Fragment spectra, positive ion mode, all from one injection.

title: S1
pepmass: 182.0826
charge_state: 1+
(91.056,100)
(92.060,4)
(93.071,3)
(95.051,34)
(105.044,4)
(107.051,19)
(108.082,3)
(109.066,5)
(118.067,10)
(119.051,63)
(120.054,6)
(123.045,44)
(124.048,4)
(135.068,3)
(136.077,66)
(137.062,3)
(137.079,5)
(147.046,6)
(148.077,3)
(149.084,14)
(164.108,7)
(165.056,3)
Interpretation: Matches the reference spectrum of Tyrosine. Formula C9H11NO3, ion [M+H]+, structure NC(Cc1ccc(O)cc1)C(=O)O. Compound class: Organic acids and derivatives / Carboxylic acids and derivatives. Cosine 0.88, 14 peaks. Eluted at 0.3 min.
Peaks:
91.056 C7H7+ benzyl/tropylium
93.071 C7H9+ (C2H3NO3 lost)
95.051 C6H7O+ (C3H5NO2 lost)
107.051 C7H7O+ hydroxybenzyl
109.066 C7H9O+ (C2H3NO2 lost)
118.067 C8H8N+ (CH2O2 + H2O lost)
119.051 C8H7O+ (CH5NO2 lost)
123.045 C7H7O2+ (C2H5NO lost)
136.077 C8H10NO+ tyrosine immonium
137.062 C8H9O2+ (CH3NO lost)
147.046 C9H7O2+ (H2O + NH3 lost)
165.056 C9H9O3+ (NH3 lost)

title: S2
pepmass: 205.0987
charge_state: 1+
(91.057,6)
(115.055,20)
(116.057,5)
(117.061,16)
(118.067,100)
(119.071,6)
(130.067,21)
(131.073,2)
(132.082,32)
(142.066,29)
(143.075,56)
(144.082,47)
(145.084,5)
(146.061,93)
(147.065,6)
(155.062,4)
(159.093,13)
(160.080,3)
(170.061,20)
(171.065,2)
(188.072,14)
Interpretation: [M+H]+, C11H12N2O2, NC(Cc1c[nH]c2ccccc12)C(=O)O, Tryptophan [level 2]. Belongs to Organoheterocyclic compounds / Indoles and derivatives. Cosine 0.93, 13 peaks. Eluted at 1.0 min.
Peaks:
115.055 C9H7+ (C2H6N2O2 lost)
118.067 C8H8N+ (C3H5NO2 lost)
130.067 C9H8N+ indolylmethyl (quinolinium)
132.082 C9H10N+ (C2H3NO2 lost)
142.066 C10H8N+ (CH5NO2 lost)
144.082 C10H10N+ (CH3NO2 lost)
146.061 C9H8NO+ (C2H5NO lost)
159.093 C10H11N2+ tryptophan immonium
170.061 C11H8NO+ (H2O + NH3 lost)
188.072 C11H10NO2+ (NH3 lost)

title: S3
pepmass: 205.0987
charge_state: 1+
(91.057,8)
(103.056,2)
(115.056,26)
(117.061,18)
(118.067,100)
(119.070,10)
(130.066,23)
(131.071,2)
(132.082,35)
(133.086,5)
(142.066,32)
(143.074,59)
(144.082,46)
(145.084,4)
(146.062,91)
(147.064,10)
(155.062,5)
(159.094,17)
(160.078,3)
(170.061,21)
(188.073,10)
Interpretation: Neutral formula C11H12N2O2 ([M+H]+); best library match Tryptophan, SMILES NC(Cc1c[nH]c2ccccc12)C(=O)O. Belongs to Organoheterocyclic compounds / Indoles and derivatives. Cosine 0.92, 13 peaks. Eluted at 1.0 min.
Peaks:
91.057 C7H7+ (C4H6N2O2 lost)
115.056 C9H7+ (C2H6N2O2 lost)
118.067 C8H8N+ (C3H5NO2 lost)
130.066 C9H8N+ indolylmethyl (quinolinium)
132.082 C9H10N+ (C2H3NO2 lost)
142.066 C10H8N+ (CH5NO2 lost)
144.082 C10H10N+ (CH3NO2 lost)
146.062 C9H8NO+ (C2H5NO lost)
159.094 C10H11N2+ tryptophan immonium
170.061 C11H8NO+ (H2O + NH3 lost)
188.073 C11H10NO2+ (NH3 lost)

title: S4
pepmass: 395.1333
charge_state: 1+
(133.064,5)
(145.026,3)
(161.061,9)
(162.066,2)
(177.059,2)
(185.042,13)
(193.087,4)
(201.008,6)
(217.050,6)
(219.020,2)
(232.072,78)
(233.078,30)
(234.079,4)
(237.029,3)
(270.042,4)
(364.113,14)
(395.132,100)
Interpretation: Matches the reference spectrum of Syringin. Formula C17H24O9, ion [M+Na]+, structure COc1cc(C=CCO)cc(OC)c1OC1OC(CO)C(O)C(O)C1O. A positional isomer or stereoisomer could give the same spectrum. Compound class: Organooxygen compounds. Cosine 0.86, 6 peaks. Eluted at 2.8 min.
Peaks:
185.042 C6H10NaO5+
395.132 C17H24NaO9+ precursor

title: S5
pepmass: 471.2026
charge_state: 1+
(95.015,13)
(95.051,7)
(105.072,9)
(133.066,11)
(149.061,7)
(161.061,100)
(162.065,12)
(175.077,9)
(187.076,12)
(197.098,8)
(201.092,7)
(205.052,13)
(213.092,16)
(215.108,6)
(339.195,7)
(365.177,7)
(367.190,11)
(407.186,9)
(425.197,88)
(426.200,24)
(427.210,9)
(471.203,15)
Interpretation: Formula C26H30O8, ion [M+H]+. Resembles Limonin (CC1(C)OC2CC(=O)OCC23C1CC(=O)C1(C)C3CCC2(C)C(c3ccoc3)OC(=O)C3OC321) but not peak for peak; possibly an isomer. (Lipids and lipid-like molecules / Prenol lipids). Eluted at 3.7 min.
Peaks:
95.015 C5H3O2+
95.051 C6H7O+
105.072 C8H9+
133.066 C9H9O+
149.061 C9H9O2+
161.061 C10H9O2+
175.077 C11H11O2+
187.076 C12H11O2+
197.098 C14H13O+
201.092 C13H13O2+
205.052 C11H9O4+
213.092 C14H13O2+
215.108 C14H15O2+
339.195 C22H27O3+ (C4H4O5 lost)
365.177 C23H25O4+ (C3H6O4 lost)
367.190 C23H27O4+ (C3H4O4 lost)
407.186 C25H27O5+ (CH2O2 + H2O lost)
425.197 C25H29O6+ (CH2O2 lost)
471.203 C26H31O8+ precursor

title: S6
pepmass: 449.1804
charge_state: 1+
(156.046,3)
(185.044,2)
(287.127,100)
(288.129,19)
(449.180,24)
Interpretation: Likely formula C21H30O9 ([M+Na]+, ion C21H30NaO9+). Confidence 0.93. Eluted at 3.8 min.
Peaks:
287.127 C15H20NaO4+ (C6H10O5 lost)
449.180 C21H30NaO9+ precursor

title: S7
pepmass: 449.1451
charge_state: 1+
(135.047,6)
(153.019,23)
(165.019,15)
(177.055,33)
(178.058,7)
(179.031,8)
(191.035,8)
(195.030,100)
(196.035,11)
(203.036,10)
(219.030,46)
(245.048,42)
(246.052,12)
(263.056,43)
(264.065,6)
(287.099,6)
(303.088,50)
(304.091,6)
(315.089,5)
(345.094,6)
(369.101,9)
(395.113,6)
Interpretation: Likely formula C22H24O10 ([M+H]+, ion C22H25O10+). Class: Flavonoids. Confidence 0.98. Eluted at 4.1 min.
Peaks:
135.047 C8H7O2+
153.019 C7H5O4+
165.019 C8H5O4+
177.055 C10H9O3+
191.035 C10H7O4+
195.030 C9H7O5+
203.036 C11H7O4+
219.030 C11H7O5+
245.048 C13H9O5+
263.056 C13H11O6+ (C9H14O4 lost)
303.088 C16H15O6+ (C6H10O4 lost)
315.089 C17H15O6+ (C5H10O4 lost)
369.101 C20H17O7+ (C2H8O3 lost)
395.113 C22H19O7+ (3 H2O lost)

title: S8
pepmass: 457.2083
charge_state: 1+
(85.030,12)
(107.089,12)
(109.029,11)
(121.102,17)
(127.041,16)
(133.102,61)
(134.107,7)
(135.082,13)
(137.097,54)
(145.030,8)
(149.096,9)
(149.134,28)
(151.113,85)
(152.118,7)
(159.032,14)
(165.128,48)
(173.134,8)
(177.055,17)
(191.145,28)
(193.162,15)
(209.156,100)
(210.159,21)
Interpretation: The ion is C22H33O10+. Class: Fatty Acyls. Confidence 0.99. Eluted at 4.2 min.
Peaks:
85.030 C4H5O2+
109.029 C6H5O2+
121.102 C9H13+
127.041 C6H7O3+
133.102 C10H13+
135.082 C9H11O+
137.097 C9H13O+
145.030 C9H5O2+
149.096 C10H13O+
149.134 C11H17+
151.113 C10H15O+
165.128 C11H17O+
173.134 C13H17+
177.055 C10H9O3+
191.145 C13H19O+
193.162 C13H21O+
209.156 C13H21O2+

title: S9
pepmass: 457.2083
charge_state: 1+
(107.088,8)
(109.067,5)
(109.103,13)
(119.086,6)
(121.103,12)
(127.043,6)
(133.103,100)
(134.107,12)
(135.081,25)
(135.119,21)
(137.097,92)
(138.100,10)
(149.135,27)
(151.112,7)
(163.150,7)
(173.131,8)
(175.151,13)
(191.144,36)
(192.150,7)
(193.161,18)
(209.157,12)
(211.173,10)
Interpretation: The ion is C22H33O10+. Class: Fatty Acyls. Confidence 1.00. Eluted at 4.3 min.
Peaks:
107.088 C8H11+
109.067 C7H9O+
109.103 C8H13+
119.086 C9H11+
121.103 C9H13+
133.103 C10H13+
135.081 C9H11O+
135.119 C10H15+
137.097 C9H13O+
149.135 C11H17+
151.112 C10H15O+
163.150 C12H19+
191.144 C13H19O+
193.161 C13H21O+
209.157 C13H21O2+
211.173 C13H23O2+

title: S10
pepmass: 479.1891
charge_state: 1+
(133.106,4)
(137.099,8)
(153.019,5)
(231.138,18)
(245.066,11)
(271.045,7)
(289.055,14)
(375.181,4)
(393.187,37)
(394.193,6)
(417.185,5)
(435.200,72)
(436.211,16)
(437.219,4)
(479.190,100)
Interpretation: Likely formula C22H32O10 ([M+Na]+, ion C22H32NaO10+). Confidence 0.95. Eluted at 4.3 min.
Peaks:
153.019 C7H5O4+
435.200 C21H32NaO8+ (CO2 lost)
479.190 C22H32NaO10+ precursor
Possible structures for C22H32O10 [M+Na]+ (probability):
CC1=CC(=O)CC(C)(C)C1C=CC(C)OC1OC(COC(=O)CC(=O)O)C(O)C(O)C1O (in silico) 0.21
other 0.79

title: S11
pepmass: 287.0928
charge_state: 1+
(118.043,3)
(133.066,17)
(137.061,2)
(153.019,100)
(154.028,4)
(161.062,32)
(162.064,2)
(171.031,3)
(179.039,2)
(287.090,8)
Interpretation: C16H14O5, seen as [M+H]+. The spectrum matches isosakuranetin, c1c(O)cc2c(c1O)C(=O)CC(c1ccc(OC)cc1)O2 (MSI level 2). Compound class: Phenylpropanoids and polyketides > Flavonoids. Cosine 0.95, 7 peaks. Eluted at 4.6 min.
Peaks:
133.066 C9H9O+ (C7H6O4 lost)
137.061 C8H9O2+ (C8H6O3 lost)
153.019 C7H5O4+ (C9H10O lost)
161.062 C10H9O2+ (C6H6O3 lost)
287.090 C16H15O5+ precursor

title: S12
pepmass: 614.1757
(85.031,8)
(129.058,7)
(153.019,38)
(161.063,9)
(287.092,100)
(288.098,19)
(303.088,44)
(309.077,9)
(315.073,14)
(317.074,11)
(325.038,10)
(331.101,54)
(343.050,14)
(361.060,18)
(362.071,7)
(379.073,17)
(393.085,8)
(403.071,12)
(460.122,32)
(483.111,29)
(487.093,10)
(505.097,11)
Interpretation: No confident match or formula. Eluted at 4.6 min.

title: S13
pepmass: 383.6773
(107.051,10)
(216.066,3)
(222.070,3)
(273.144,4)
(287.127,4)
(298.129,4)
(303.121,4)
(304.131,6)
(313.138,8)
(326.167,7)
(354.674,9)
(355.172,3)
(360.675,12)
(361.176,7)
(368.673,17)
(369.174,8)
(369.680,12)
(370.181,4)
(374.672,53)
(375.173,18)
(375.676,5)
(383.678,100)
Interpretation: Not annotated. Eluted at 4.8 min.

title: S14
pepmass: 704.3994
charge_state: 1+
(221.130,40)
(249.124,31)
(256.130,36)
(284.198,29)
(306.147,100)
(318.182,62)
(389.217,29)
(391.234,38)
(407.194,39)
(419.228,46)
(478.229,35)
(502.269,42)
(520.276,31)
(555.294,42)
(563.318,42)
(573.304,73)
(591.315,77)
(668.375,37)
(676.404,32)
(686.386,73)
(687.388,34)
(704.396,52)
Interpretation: Likely formula C34H53N7O9 ([M+H]+, ion C34H54N7O9+). Class: Carboxylic acids and derivatives. Confidence 0.99. Eluted at 5.2 min.
Peaks:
221.130 C12H17N2O2+
249.124 C13H17N2O3+
573.304 C28H41N6O7+ (C6H13NO2 lost)
591.315 C28H43N6O8+ (C6H11NO lost)
668.375 C34H50N7O7+ (2 H2O lost)
676.404 C33H54N7O8+ (CO lost)
686.386 C34H52N7O8+ (H2O lost)
704.396 C34H54N7O9+ precursor

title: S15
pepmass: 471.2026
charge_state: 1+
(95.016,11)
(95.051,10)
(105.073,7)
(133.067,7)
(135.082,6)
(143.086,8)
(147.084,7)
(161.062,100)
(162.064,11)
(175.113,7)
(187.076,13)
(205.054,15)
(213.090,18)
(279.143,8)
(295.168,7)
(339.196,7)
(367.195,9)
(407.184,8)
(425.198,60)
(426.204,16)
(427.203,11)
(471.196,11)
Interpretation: C26H30O8, [M+H]+: Limonin or an isomer (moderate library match). CC1(C)OC2CC(=O)OCC23C1CC(=O)C1(C)C3CCC2(C)C(c3ccoc3)OC(=O)C3OC321. Belongs to Lipids and lipid-like molecules / Prenol lipids. Eluted at 5.4 min.
Peaks:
95.051 C6H7O+
133.067 C9H9O+
135.082 C9H11O+
161.062 C10H9O2+
187.076 C12H11O2+
279.143 C19H19O2+ (C7H12O6 lost)
339.196 C22H27O3+ (C4H4O5 lost)
367.195 C23H27O4+ (C3H4O4 lost)
425.198 C25H29O6+ (CH2O2 lost)

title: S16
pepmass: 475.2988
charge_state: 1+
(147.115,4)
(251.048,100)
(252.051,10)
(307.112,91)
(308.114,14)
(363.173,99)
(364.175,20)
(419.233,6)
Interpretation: Likely formula C28H43O4P ([M+H]+, ion C28H44O4P+). Class: Organic phosphoric acids and derivatives. Confidence 0.90. Eluted at 8.2 min.
Peaks:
251.048 C12H12O4P+
307.112 C16H20O4P+ (C12H24 lost)
363.173 C20H28O4P+ (C8H16 lost)
Possible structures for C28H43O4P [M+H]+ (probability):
bis(2,4-ditert-butylphenyl) hydrogen phosphate, CC(C)(C)c1ccc(OP(=O)(O)Oc2ccc(C(C)(C)C)cc2C(C)(C)C)c(C(C)(C)C)c1 0.30
bis(2,6-ditert-butylphenyl) hydrogen phosphate, CC(C)(C)c1cccc(C(C)(C)C)c1OP(=O)(O)Oc1c(C(C)(C)C)cccc1C(C)(C)C 0.07
CC(C)(C)CC(C)(C)c1ccc(OP(=O)(O)Oc2ccc(C(C)(C)CC(C)(C)C)cc2)cc1 0.04
bis(3,5-ditert-butylphenyl) hydrogen phosphate, CC(C)(C)c1cc(OP(=O)(O)Oc2cc(C(C)(C)C)cc(C(C)(C)C)c2)cc(C(C)(C)C)c1 0.03
other 0.56

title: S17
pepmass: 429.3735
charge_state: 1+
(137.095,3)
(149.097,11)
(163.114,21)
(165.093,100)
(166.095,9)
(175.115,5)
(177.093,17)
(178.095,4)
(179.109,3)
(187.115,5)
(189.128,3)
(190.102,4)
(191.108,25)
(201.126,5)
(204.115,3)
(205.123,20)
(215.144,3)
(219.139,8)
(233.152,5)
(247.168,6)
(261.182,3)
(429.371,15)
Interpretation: The ion is C29H49O2+. Class: Prenol lipids. Confidence 0.98. Eluted at 10.5 min.
Peaks:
149.097 C10H13O+
163.114 C11H15O+
165.093 C10H13O2+
175.115 C12H15O+
177.093 C11H13O2+
187.115 C13H15O+
191.108 C12H15O2+
205.123 C13H17O2+
219.139 C14H19O2+
429.371 C29H49O2+ precursor
Possible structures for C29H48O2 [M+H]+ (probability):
Cc1c(C)c2c(c(C)c1O)CCC(C)(C=CCC(C)CCCC(C)CCCC(C)C)O2 0.26
other 0.74

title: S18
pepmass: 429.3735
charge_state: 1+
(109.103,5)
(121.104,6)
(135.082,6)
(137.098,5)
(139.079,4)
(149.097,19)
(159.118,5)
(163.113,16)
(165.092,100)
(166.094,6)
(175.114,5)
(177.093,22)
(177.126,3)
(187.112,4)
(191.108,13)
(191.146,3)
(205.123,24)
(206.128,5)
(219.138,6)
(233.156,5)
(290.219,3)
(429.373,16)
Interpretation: The ion is C29H49O2+. Class: Prenol lipids. Confidence 0.98. Eluted at 10.5 min.
Peaks:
109.103 C8H13+
135.082 C9H11O+
137.098 C9H13O+
149.097 C10H13O+
159.118 C12H15+
163.113 C11H15O+
165.092 C10H13O2+
175.114 C12H15O+
177.093 C11H13O2+
187.112 C13H15O+
191.108 C12H15O2+
205.123 C13H17O2+
219.138 C14H19O2+
233.156 C15H21O2+ (C14H28 lost)
429.373 C29H49O2+ precursor
Possible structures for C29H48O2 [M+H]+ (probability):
Cc1c(C)c2c(c(C)c1O)CCC(C)(C=CCC(C)CCCC(C)CCCC(C)C)O2 0.26
other 0.74

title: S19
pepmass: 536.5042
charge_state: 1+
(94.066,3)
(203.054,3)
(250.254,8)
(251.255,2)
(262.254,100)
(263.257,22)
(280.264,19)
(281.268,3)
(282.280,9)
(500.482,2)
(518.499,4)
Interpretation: Likely formula C34H65NO3 ([M+H]+, ion C34H66NO3+). Class: Sphingolipids. Confidence 0.98. Eluted at 10.9 min.
Peaks:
250.254 C17H32N+
262.254 C18H32N+
280.264 C18H34NO+
282.280 C18H36NO+

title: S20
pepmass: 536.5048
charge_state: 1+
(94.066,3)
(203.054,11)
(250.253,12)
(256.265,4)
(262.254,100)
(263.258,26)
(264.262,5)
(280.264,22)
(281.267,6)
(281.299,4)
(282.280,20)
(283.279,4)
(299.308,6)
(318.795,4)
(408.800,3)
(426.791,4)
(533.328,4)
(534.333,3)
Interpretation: Likely formula C34H65NO3 ([M+H]+, ion C34H66NO3+). Class: Sphingolipids. Confidence 0.97. Eluted at 11.0 min.
Peaks:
250.253 C17H32N+
262.254 C18H32N+
280.264 C18H34NO+
282.280 C18H36NO+

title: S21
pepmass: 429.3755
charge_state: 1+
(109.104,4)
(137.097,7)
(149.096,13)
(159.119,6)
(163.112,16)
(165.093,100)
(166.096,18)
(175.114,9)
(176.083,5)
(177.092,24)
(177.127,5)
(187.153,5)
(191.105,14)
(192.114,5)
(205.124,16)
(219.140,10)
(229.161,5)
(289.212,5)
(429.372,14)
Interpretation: The ion is C29H49O2+. Class: Prenol lipids. Confidence 0.98. Eluted at 11.1 min.
Peaks:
109.104 C8H13+
137.097 C9H13O+
149.096 C10H13O+
159.119 C12H15+
163.112 C11H15O+
165.093 C10H13O2+
175.114 C12H15O+
177.092 C11H13O2+
205.124 C13H17O2+
219.140 C14H19O2+
229.161 C16H21O+
429.372 C29H49O2+ precursor
Possible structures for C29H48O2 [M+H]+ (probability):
Cc1c(C)c2c(c(C)c1O)CCC(C)(C=CCC(C)CCCC(C)CCCC(C)C)O2 0.26
other 0.74

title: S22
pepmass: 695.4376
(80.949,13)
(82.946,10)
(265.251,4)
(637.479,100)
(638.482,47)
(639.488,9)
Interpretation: Unassigned. Eluted at 11.2 min.

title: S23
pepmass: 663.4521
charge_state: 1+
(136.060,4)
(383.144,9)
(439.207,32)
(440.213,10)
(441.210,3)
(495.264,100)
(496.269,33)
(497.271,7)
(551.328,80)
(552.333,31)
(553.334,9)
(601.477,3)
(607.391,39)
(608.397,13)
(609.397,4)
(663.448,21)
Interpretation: Level 2: Tris(2,4-di-tert-butylphenyl)phosphate | C42H63O4P | [M+H]+ | CC(C)(C)c1ccc(OP(=O)(Oc2ccc(C(C)(C)C)cc2C(C)(C)C)Oc2ccc(C(C)(C)C)cc2C(C)(C)C)c(C(C)(C)C)c1. (Organic acids and derivatives / Organic phosphoric acids and derivatives). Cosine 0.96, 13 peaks. Eluted at 11.8 min.
Peaks:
383.144 C22H24O4P+
439.207 C26H32O4P+
551.328 C34H48O4P+ (C8H16 lost)
607.391 C38H56O4P+ (C4H8 lost)

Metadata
Source given for the study: food metagenome
Acquired on: maXis
Sample metadata: method: C18 reverse phase, positive ESI, maXis Impact HD; material: food; extract: ethanol-water
Study: GFOP - Food - Plate1-26;28
MassIVE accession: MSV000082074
